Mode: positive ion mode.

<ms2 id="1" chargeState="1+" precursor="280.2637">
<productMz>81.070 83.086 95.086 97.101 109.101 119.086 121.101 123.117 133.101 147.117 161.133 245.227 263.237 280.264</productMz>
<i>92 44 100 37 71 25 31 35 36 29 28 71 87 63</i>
<ann>"C6H9+" "C6H11+" "C7H11+" "C7H13+" "C8H13+" "C9H11+" "C9H13+" "C9H15+" "C10H13+" "C11H15+" "" "C18H29+ (H2O + NH3 lost)" "C18H31O+ (NH3 lost)" "precursor"</ann>
</ms2>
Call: The ion is C18H34NO+. Likely class: Fatty Acyls. Retention 657 s.

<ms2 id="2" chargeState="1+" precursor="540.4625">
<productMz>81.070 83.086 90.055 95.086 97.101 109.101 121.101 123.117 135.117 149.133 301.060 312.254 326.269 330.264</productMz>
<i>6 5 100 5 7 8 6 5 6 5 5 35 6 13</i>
<ann>"C6H9+" "C6H11+" "C3H8NO2+" "C7H11+" "C7H13+" "C8H13+" "C9H13+" "C9H15+" "C10H15+" "C11H17+" "" "C18H34NO3+" "C19H36NO3+" "C18H36NO4+"</ann>
</ms2>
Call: The ion is C32H62NO5+. Retention 721 s.

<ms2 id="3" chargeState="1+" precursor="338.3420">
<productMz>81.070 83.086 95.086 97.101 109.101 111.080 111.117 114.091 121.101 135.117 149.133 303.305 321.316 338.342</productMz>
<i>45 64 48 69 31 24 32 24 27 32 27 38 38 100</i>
<ann>"C6H9+" "C6H11+" "C7H11+" "C7H13+" "C8H13+" "C7H11O+" "C8H15+" "C6H12NO+" "C9H13+" "C10H15+" "C11H17+" "C22H39+ (H2O + NH3 lost)" "C22H41O+ (NH3 lost)" "precursor"</ann>
</ms2>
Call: The ion is C22H44NO+. Likely class: Fatty Acyls. Retention 692 s.

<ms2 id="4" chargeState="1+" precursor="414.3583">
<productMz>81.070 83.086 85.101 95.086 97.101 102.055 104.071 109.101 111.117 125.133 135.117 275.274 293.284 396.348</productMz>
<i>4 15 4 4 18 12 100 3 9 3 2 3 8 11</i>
<ann>"" "C6H11+" "C6H13+" "" "C7H13+" "C4H8NO2+" "C4H10NO2+" "" "C8H15+" "" "" "" "C20H37O+" "C24H46NO3+ (H2O lost)"</ann>
</ms2>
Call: The ion is C24H48NO4+. Likely class: Carboxylic acids and derivatives. Retention 670 s.

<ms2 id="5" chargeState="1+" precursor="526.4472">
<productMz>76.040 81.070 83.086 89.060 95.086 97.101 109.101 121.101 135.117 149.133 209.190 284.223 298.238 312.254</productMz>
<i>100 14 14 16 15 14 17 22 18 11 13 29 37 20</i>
<ann>"C2H6NO2+" "C6H9+" "C6H11+" "" "C7H11+" "C7H13+" "C8H13+" "C9H13+" "C10H15+" "C11H17+" "C14H25O+" "C16H30NO3+" "C17H32NO3+" "C18H34NO3+"</ann>
</ms2>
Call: The ion is C31H60NO5+. Likely class: Carboxylic acids and derivatives. Retention 669 s.

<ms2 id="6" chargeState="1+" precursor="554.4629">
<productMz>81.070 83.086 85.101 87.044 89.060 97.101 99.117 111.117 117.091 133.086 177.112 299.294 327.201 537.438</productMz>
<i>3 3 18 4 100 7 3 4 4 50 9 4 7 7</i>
<ann>"" "C6H11+" "C6H13+" "C4H7O2+" "" "C7H13+" "C7H15+" "C8H15+" "C6H13O2+" "" "" "" "C14H31O8+" "C29H61O8+ (NH3 lost)"</ann>
</ms2>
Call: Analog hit: Polidocanol | CCCCCCCCCCCCOCCOCCOCCOCCOCCOCCOCCOCCOCCO | [M+NH4]+ | delta -46.0055 | -CH2O2. 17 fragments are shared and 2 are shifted. Formula C29H60O8, [M+NH4]+. The formula is firmer than the structure. Retention 694 s.

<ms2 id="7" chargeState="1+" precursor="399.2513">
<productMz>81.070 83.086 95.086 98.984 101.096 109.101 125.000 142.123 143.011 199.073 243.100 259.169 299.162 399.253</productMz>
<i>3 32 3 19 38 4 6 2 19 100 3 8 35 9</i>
<ann>"" "C6H11+" "" "H4O4P+" "C6H13O+" "" "C2H6O4P+" "" "C2H8O5P+" "C6H16O5P+" "C8H20O6P+" "" "C12H28O6P+" "precursor"</ann>
</ms2>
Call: Level 3: C18H39O7P | [M+H]+ | Tri(butoxyethyl)phosphate or isomer | CCCCOCCOP(=O)(OCCOCCCC)OCCOCCCC. (Organic phosphoric acids and derivatives). Retention 667 s.

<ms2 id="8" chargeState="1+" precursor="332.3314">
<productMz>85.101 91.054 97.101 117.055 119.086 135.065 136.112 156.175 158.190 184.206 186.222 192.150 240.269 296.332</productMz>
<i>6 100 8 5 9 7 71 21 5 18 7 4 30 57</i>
<ann>"C6H13+" "C7H7+" "C7H13+" "" "C9H11+" "" "C9H14N+" "C10H22N+" "C10H24N+" "C12H26N+" "C12H28N+" "" "C16H34N+ (C7H8 lost)" ""</ann>
</ms2>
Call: The ion is C23H42N+. Retention 670 s.

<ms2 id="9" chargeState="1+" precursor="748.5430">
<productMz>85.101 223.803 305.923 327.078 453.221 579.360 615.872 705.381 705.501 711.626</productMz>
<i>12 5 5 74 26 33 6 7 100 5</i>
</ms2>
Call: No confident match or formula. Retention 708 s.

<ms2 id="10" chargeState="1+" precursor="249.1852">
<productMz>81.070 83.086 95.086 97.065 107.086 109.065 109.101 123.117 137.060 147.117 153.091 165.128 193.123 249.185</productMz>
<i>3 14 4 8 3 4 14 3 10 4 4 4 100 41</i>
<ann>"" "C6H11+" "" "C6H9O+" "" "C7H9O+" "C8H13+" "" "C8H9O2+" "" "" "C11H17O+ (C5H8O lost)" "C12H17O2+ (C4H8 lost)" "precursor"</ann>
</ms2>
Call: The ion is C16H25O2+. Retention 659 s.

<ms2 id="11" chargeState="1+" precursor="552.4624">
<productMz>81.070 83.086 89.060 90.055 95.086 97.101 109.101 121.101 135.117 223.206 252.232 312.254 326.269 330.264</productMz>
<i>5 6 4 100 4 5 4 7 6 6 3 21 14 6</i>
<ann>"C6H9+" "C6H11+" "" "C3H8NO2+" "C7H11+" "C7H13+" "C8H13+" "C9H13+" "C10H15+" "C15H27O+" "" "C18H34NO3+" "C19H36NO3+" "C18H36NO4+"</ann>
</ms2>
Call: The ion is C33H62NO5+. Likely class: Carboxylic acids and derivatives. Retention 719 s.

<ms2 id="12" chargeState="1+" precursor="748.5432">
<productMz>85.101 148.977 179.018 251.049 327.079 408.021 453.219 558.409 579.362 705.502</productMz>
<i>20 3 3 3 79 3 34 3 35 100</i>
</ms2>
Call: Unassigned. Retention 728 s.

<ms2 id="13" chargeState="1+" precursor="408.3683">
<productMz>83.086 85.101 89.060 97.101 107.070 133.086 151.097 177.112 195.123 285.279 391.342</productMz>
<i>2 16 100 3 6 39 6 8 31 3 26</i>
<ann>"" "C6H13+" "" "" "C4H11O3+" "" "C6H15O4+" "" "C8H19O5+" "" "C22H47O5+ (NH3 lost)"</ann>
</ms2>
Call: Likely formula C22H46O5 ([M+NH4]+, ion C22H50NO5+). Likely class: Organooxygen compounds. Retention 681 s.
Ranked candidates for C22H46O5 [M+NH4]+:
  2-[2-[2-(2-tetradecoxyethoxy)ethoxy]ethoxy]ethanol, CCCCCCCCCCCCCCOCCOCCOCCOCCO: 0.56
  not listed: 0.44

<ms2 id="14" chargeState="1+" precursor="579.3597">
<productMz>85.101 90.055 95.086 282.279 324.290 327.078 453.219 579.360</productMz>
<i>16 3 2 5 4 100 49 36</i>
<ann>"C6H13+" "" "" "" "" "C18H16O4P+" "C27H34O4P+" "precursor"</ann>
</ms2>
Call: Likely formula C36H51O4P ([M+H]+, ion C36H52O4P+). Likely class: Organic phosphoric acids and derivatives. Retention 720 s.
Ranked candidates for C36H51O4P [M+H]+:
  bis(4-nonylphenyl) phenyl phosphate, CCCCCCCCCc1ccc(OP(=O)(Oc2ccccc2)Oc2ccc(CCCCCCCCC)cc2)cc1: 0.05
  bis(2-nonylphenyl) phenyl phosphate, CCCCCCCCCc1ccccc1OP(=O)(Oc1ccccc1)Oc1ccccc1CCCCCCCCC: 0.05
  not listed: 0.90

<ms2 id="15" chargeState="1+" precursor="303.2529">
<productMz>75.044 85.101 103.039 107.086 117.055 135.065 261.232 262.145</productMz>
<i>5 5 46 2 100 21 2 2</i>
<ann>"C3H7O2+" "C6H13+" "C4H7O3+" "" "C5H9O3+" "C5H11O4+" "" ""</ann>
</ms2>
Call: Likely formula C17H34O4 ([M+H]+, ion C17H35O4+). Retention 674 s.

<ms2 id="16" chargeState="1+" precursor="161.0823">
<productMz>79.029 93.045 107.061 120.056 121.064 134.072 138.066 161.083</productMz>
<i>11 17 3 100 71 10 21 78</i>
<ann>"C4H3N2+ (C4H6N2 lost)" "C5H5N2+ (C3H4N2 lost)" "" "C6H6N3+ (C2H3N lost)" "C6H7N3+•" "C7H8N3+ (HCN lost)" "" "precursor"</ann>
</ms2>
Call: The ion is C8H9N4+. Retention 702 s.

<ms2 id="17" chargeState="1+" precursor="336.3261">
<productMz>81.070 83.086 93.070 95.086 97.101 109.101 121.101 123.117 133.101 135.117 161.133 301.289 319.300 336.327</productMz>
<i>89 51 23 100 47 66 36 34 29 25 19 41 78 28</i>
<ann>"C6H9+" "C6H11+" "C7H9+" "C7H11+" "C7H13+" "C8H13+" "C9H13+" "C9H15+" "C10H13+" "C10H15+" "C12H17+" "C22H37+ (H2O + NH3 lost)" "C22H39O+ (NH3 lost)" "precursor"</ann>
</ms2>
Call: Likely formula C22H41NO ([M+H]+, ion C22H42NO+). Retention 712 s.

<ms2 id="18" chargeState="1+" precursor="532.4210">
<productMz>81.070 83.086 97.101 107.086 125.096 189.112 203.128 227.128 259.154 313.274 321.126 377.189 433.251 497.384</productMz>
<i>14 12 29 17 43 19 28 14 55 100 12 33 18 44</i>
<ann>"C6H9+" "C6H11+" "C7H13+" "C8H11+" "C8H13O+" "C9H17O4+" "C10H19O4+" "C12H19O4+" "C13H23O5+" "C19H37O3+" "" "" "" "C29H53O6+ (H2O + NH3 lost)"</ann>
</ms2>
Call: Tentative composition C29H58NO7+. Retention 717 s.

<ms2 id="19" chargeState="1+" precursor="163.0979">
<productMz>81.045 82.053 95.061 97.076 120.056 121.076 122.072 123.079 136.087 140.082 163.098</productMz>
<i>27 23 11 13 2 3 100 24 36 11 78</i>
<ann>"C4H5N2+ (C4H6N2 lost)" "" "C5H7N2+ (C3H4N2 lost)" "C5H9N2+ (C3H2N2 lost)" "" "" "C6H8N3+ (C2H3N lost)" "C6H9N3+•" "C7H10N3+ (HCN lost)" "" "precursor"</ann>
</ms2>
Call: The ion is C8H11N4+. Retention 685 s.

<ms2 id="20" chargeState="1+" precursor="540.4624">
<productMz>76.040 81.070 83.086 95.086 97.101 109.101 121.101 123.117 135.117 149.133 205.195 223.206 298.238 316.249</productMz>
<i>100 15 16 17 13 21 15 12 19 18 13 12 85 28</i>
<ann>"C2H6NO2+" "C6H9+" "C6H11+" "C7H11+" "C7H13+" "C8H13+" "C9H13+" "C9H15+" "C10H15+" "C11H17+" "C15H25+" "C15H27O+" "C17H32NO3+" "C17H34NO4+"</ann>
</ms2>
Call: The ion is C32H62NO5+. Likely class: Carboxylic acids and derivatives. Retention 699 s.

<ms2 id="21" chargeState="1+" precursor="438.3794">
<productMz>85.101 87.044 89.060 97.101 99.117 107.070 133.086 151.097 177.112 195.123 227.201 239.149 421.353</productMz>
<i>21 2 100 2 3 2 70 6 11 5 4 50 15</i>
<ann>"C6H13+" "" "" "" "" "" "" "C6H15O4+" "" "C8H19O5+" "C14H27O2+" "C10H23O6+" "C23H49O6+ (NH3 lost)"</ann>
</ms2>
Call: Likely formula C23H48O6 ([M+NH4]+, ion C23H52NO6+). Likely class: Organooxygen compounds. Retention 660 s.
Ranked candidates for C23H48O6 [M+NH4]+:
  2-[2-[2-[2-(2-tridecoxyethoxy)ethoxy]ethoxy]ethoxy]ethanol, CCCCCCCCCCCCCOCCOCCOCCOCCOCCO: 0.30
  not listed: 0.70

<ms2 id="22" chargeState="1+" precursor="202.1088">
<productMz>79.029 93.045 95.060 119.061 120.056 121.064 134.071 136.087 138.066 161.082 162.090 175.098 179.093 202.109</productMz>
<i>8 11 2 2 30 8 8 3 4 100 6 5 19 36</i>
<ann>"C4H3N2+" "C5H5N2+" "" "" "C6H6N3+ (C4H6N2 lost)" "" "C7H8N3+ (C3H4N2 lost)" "" "" "C8H9N4+ (C2H3N lost)" "" "C9H11N4+ (HCN lost)" "" "precursor"</ann>
</ms2>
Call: The ion is C10H12N5+. Retention 709 s.

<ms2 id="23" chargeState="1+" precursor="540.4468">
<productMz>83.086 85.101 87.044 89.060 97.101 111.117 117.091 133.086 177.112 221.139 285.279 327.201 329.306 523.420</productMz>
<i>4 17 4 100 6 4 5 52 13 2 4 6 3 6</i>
<ann>"C6H11+" "C6H13+" "" "" "C7H13+" "" "C6H13O2+" "" "" "" "C18H37O2+" "C14H31O8+" "" "C28H59O8+ (NH3 lost)"</ann>
</ms2>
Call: Likely formula C28H58O8 ([M+NH4]+, ion C28H62NO8+). Likely class: Organooxygen compounds. Retention 680 s.
Ranked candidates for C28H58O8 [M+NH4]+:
  CCCCCCCCCCCCCCOCCOCCOCCOCCOCCOCCOCCO: 0.50
  not listed: 0.50

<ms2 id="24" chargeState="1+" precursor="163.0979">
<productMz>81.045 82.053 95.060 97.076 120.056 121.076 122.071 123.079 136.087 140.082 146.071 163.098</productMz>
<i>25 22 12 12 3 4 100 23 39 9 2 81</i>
<ann>"C4H5N2+ (C4H6N2 lost)" "" "C5H7N2+ (C3H4N2 lost)" "C5H9N2+ (C3H2N2 lost)" "" "" "C6H8N3+ (C2H3N lost)" "C6H9N3+•" "C7H10N3+ (HCN lost)" "" "" "precursor"</ann>
</ms2>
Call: The ion is C8H11N4+. Retention 723 s.

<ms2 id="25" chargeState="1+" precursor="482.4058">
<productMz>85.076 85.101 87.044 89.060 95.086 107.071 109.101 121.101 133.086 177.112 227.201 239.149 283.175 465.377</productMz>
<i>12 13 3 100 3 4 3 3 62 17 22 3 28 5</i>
<ann>"" "C6H13+" "" "" "" "" "" "" "" "" "C14H27O2+" "" "C12H27O7+" ""</ann>
</ms2>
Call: Likely formula C25H52O7 ([M+NH4]+, ion C25H56NO7+). Retention 662 s.
Ranked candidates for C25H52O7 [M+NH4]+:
  CCCCCCCCCCCCCOCCOCCOCCOCCOCCOCCO: 0.30
  CC(C)CCCCCCCCCCOCCOCCOCCOCCOCCOCCO: 0.09
  not listed: 0.61

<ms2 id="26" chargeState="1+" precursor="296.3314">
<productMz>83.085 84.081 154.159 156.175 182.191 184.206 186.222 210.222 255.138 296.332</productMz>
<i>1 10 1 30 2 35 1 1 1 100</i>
<ann>"" "C5H10N+" "" "C10H22N+" "C12H24N+" "C12H26N+" "" "" "" "precursor"</ann>
</ms2>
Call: The ion is C20H42N+. Retention 684 s.

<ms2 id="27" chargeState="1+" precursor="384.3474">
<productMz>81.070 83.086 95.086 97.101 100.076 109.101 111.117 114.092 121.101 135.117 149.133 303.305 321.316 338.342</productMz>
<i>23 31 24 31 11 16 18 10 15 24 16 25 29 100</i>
<ann>"C6H9+" "C6H11+" "C7H11+" "C7H13+" "C5H10NO+" "C8H13+" "C8H15+" "C6H12NO+" "C9H13+" "C10H15+" "C11H17+" "C22H39+ (CH7NO3 lost)" "C22H41O+ (CH5NO2 lost)" "C22H44NO+ (CH2O2 lost)"</ann>
</ms2>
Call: Likely formula C23H45NO3 ([M+H]+, ion C23H46NO3+). Retention 693 s.
Ranked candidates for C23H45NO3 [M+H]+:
  23-amino-23-oxotricosanoic acid, NC(=O)CCCCCCCCCCCCCCCCCCCCCC(=O)O: 0.14
  not listed: 0.86

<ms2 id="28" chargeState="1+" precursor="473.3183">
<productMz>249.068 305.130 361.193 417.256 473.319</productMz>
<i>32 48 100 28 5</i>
<ann>"C13H14O3P+" "C17H22O3P+" "C21H30O3P+" "C25H38O3P+ (C4H8 lost)" "precursor"</ann>
</ms2>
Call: Likely formula C29H45O3P ([M+H]+, ion C29H46O3P+). Likely class: Benzene and substituted derivatives. Retention 714 s.
Ranked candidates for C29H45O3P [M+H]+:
  CC(C)(C)c1ccc(OP(C)(=O)Oc2ccc(C(C)(C)C)cc2C(C)(C)C)c(C(C)(C)C)c1: 0.25
  bis(2,4-ditert-butylphenyl) methyl phosphite, COP(Oc1ccc(C(C)(C)C)cc1C(C)(C)C)Oc1ccc(C(C)(C)C)cc1C(C)(C)C: 0.14
  Cc1cc(C(C)(C)C)c(OP(O)Oc2ccc(C(C)(C)C)cc2C(C)(C)C)c(C(C)(C)C)c1: 0.11
  not listed: 0.50

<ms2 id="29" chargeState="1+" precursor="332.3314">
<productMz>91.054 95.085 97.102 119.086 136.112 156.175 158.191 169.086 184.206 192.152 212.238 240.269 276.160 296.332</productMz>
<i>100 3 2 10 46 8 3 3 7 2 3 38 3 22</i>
<ann>"C7H7+" "" "" "C9H11+" "C9H14N+" "C10H22N+" "" "" "C12H26N+" "" "" "C16H34N+ (C7H8 lost)" "" ""</ann>
</ms2>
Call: The ion is C23H42N+. Likely class: Benzene and substituted derivatives. Retention 710 s.

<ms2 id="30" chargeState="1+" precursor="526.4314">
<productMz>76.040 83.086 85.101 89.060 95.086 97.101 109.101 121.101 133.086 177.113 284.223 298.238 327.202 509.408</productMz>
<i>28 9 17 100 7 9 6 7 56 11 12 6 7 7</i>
<ann>"" "C6H11+" "C6H13+" "" "C7H11+" "C7H13+" "C8H13+" "C9H13+" "" "" "C16H30NO3+" "" "C14H31O8+" ""</ann>
</ms2>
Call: The ion is C27H60NO8+. Likely class: Organooxygen compounds. Retention 667 s.

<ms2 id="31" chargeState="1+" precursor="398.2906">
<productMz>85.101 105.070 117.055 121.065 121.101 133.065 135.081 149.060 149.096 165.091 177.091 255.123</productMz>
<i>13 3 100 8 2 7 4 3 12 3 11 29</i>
<ann>"C6H13+" "" "C5H9O3+" "C8H9O+" "" "C9H9O+" "" "" "C10H13O+" "" "C11H13O2+" "C13H19O5+"</ann>
</ms2>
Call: The ion is C22H40NO5+. Likely class: Phenol ethers. Retention 661 s.

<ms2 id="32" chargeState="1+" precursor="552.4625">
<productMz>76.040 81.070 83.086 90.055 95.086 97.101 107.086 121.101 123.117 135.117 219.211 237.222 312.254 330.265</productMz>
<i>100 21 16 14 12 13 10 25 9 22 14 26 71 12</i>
<ann>"C2H6NO2+" "C6H9+" "C6H11+" "C3H8NO2+" "C7H11+" "C7H13+" "C8H11+" "C9H13+" "C9H15+" "C10H15+" "C16H27+" "C16H29O+" "C18H34NO3+" "C18H36NO4+"</ann>
</ms2>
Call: The ion is C33H62NO5+. Retention 698 s.

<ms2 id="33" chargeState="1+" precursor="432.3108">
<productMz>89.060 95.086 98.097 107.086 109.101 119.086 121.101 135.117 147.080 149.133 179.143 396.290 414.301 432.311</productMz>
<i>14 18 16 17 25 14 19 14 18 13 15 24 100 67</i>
<ann>"" "C7H11+" "C6H12N+" "C8H11+" "C8H13+" "C9H11+" "C9H13+" "C10H15+" "C10H11O+" "C11H17+" "C12H19O+" "C26H38NO2+ (2 H2O lost)" "C26H40NO3+ (H2O lost)" "precursor"</ann>
</ms2>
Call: The ion is C26H42NO4+. Retention 672 s.

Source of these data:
Source given for the study: environmental samples
Instrument: Q Exactive
Material: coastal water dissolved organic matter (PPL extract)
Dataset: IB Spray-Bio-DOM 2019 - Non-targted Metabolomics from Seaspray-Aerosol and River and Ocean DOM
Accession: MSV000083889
